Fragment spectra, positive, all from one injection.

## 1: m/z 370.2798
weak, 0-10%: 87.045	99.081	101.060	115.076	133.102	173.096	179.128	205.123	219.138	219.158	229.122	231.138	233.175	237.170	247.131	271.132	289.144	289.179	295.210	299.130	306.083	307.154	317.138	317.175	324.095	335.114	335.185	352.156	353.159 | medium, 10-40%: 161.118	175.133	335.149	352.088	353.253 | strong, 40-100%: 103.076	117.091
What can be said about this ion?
Ion C17H40NO7+, likely [M+NH4]+ of C17H36O7; structure open. Confidence 0.95. Retention 5.7 min.
Assigned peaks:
353.253 C17H37O7+ (loss of NH3)
237.170 C11H25O5+
179.128 C8H19O4+
175.133 C9H19O3+
161.118 C8H17O3+
133.102 C10H13+
117.091 C6H13O2+
115.076 C6H11O2+
103.076 C5H11O2+
101.060 C5H9O2+
99.081 C6H11O+
87.045 C4H7O2+

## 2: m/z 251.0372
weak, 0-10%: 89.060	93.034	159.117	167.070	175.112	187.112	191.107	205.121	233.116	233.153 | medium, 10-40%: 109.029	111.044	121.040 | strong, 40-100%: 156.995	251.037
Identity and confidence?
Formula C12H10O4S, ion [M+H]+. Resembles Bisphenol S (O=S(=O)(c1ccc(O)cc1)c1ccc(O)cc1) but not peak for peak; possibly an isomer. Class: Benzene and substituted derivatives. Retention 5.6 min.
Assigned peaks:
251.037 C12H11O4S+ (precursor)
156.995 C6H5O3S+ (loss of C6H6O)
111.044 C6H7O2+
109.029 C6H5O2+
93.034 C6H5O+

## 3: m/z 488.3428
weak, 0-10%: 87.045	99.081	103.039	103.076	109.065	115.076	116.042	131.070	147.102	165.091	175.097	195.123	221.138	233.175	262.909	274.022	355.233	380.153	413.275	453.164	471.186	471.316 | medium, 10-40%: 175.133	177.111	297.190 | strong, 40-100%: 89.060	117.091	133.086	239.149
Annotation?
Ion C22H50NO10+, likely [M+NH4]+ of C22H46O10; structure open. Likely class: Organooxygen compounds. Confidence 0.99. Retention 5.6 min.
Structure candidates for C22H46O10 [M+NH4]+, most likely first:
CC(CO)OCC(C)OCC(C)OCC(C)OCCOCCOCCOCCOCCO (in silico): 16%
CC(O)COC(C)COC(C)COC(C)COCCOCCOCCOCCOCCO (in silico): 3%
other: 81%
Assigned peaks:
355.233 C16H35O8+
239.149 C10H23O6+
233.175 C12H25O4+
221.138 C10H21O5+
175.133 C9H19O3+
147.102 C7H15O3+
133.086 C6H13O3+
117.091 C6H13O2+
115.076 C6H11O2+
103.076 C5H11O2+
103.039 C4H7O3+
89.060 C4H9O2+
87.045 C4H7O2+

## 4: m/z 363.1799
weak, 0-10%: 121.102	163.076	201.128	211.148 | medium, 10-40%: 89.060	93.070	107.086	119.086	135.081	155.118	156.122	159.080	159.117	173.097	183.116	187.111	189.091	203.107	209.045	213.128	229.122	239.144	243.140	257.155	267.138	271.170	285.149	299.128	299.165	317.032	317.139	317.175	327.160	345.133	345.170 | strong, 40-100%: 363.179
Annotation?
Ion C20H27O6+, likely [M+H]+ of C20H26O6; structure open. Confidence 0.92. Retention 5.7 min.
Assigned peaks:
363.179 C20H27O6+ (precursor)
345.170 C20H25O5+ (loss of H2O)
327.160 C20H23O4+ (loss of 2 H2O)
317.175 C19H25O4+ (loss of CH2O2)
317.139 C18H21O5+ (loss of C2H6O)
299.165 C19H23O3+ (loss of CH2O2 + H2O)
299.128 C18H19O4+ (loss of C2H8O2)
285.149 C18H21O3+ (loss of C2H6O3)
271.170 C18H23O2+ (loss of C2H4O4)
267.138 C18H19O2+ (loss of C2H8O4)
257.155 C17H21O2+
239.144 C17H19O+
229.122 C15H17O2+
213.128 C15H17O+
211.148 C16H19+
209.045 C10H9O5+
203.107 C13H15O2+
201.128 C14H17O+
189.091 C12H13O2+
187.111 C13H15O+
173.097 C12H13O+
163.076 C10H11O2+
159.117 C12H15+
159.080 C11H11O+
135.081 C9H11O+
121.102 C9H13+
119.086 C9H11+
107.086 C8H11+
93.070 C7H9+
89.060 C4H9O2+

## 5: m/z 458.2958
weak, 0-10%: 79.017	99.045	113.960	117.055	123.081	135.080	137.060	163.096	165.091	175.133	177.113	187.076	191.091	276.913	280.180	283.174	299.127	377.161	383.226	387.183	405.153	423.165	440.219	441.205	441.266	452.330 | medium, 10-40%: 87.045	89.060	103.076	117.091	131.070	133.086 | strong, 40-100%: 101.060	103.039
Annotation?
Ion C20H44NO10+, likely [M+NH4]+ of C20H40O10; structure open. Likely class: Carboxylic acids and derivatives. Confidence 0.94. Retention 5.6 min.
Assigned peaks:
191.091 C8H15O5+
177.113 C8H17O4+
175.133 C9H19O3+
163.096 C7H15O4+
133.086 C6H13O3+
131.070 C6H11O3+
117.091 C6H13O2+
117.055 C5H9O3+
103.076 C5H11O2+
103.039 C4H7O3+
101.060 C5H9O2+
89.060 C4H9O2+
87.045 C4H7O2+

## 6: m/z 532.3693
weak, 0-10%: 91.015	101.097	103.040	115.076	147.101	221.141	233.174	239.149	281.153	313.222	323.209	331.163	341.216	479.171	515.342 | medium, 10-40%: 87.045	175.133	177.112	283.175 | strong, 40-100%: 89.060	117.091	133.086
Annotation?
Ion C24H54NO11+, likely [M+NH4]+ of C24H50O11; structure open. Likely class: Organooxygen compounds. Confidence 0.92. Retention 5.7 min.
Structure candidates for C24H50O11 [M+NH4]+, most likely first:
CC(CO)OCC(C)OCC(C)OCC(C)OCCOCCOCCOCCOCCOCCO (in silico): 8%
CCCCOCCOCCOCCOCCOCCOCCOCCOCCOCCOCCO: 8%
CCC(C)OCCOCCOCCOCCOCCOCCOCCOCCOCCOCCO: 4%
other: 80%
Assigned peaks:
515.342 C24H51O11+ (loss of NH3)
239.149 C10H23O6+
177.112 C8H17O4+
175.133 C9H19O3+
133.086 C6H13O3+
117.091 C6H13O2+
89.060 C4H9O2+
87.045 C4H7O2+

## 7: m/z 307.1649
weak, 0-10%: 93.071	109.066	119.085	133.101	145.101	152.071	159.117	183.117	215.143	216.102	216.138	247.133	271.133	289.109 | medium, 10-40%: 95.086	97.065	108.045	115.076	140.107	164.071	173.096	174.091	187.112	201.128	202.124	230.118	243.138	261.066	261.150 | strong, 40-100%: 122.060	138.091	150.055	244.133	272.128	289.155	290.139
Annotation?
Ion formula C16H23N2O4+; adduct and structure open. Confidence 0.98. Retention 5.6 min.
Assigned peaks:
290.139 C16H20NO4+ (loss of NH3)
289.155 C16H21N2O3+ (loss of H2O)
272.128 C16H18NO3+ (loss of H2O + NH3)
247.133 C15H19O3+ (loss of CH4N2O)
244.133 C15H18NO2+ (loss of CH5NO2)
230.118 C14H16NO2+ (loss of C2H7NO2)
216.102 C13H14NO2+ (loss of C3H9NO2)
215.143 C15H19O+ (loss of CH4N2O3)
202.124 C13H16NO+
201.128 C14H17O+
187.112 C13H15O+
183.117 C14H15+
174.091 C11H12NO+
173.096 C12H13O+
164.071 C9H10NO2+
159.117 C12H15+
152.071 C8H10NO2+
150.055 C8H8NO2+
145.101 C11H13+
140.107 C8H14NO+
138.091 C8H12NO+
133.101 C10H13+
122.060 C7H8NO+
119.085 C9H11+
115.076 C6H11O2+
109.066 C7H9O+
108.045 C6H6NO+
97.065 C6H9O+
95.086 C7H11+
93.071 C7H9+

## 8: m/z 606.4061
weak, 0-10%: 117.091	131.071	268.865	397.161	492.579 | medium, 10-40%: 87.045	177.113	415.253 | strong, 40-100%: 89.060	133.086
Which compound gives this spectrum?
Ion C27H60NO13+, likely [M+NH4]+ of C27H56O13; structure open. Likely class: Organooxygen compounds. Confidence 0.97. Retention 5.6 min.
Assigned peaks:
177.113 C8H17O4+
133.086 C6H13O3+
131.071 C6H11O3+
117.091 C6H13O2+
89.060 C4H9O2+
87.045 C4H7O2+

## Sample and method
Source given for the study: environmental samples
MS platform: Q Exactive
Preparation in this study: Seawater solid-phase extraction on PPL cartridges, analysed by untargeted LC-MS/MS on a Q Exactive.
This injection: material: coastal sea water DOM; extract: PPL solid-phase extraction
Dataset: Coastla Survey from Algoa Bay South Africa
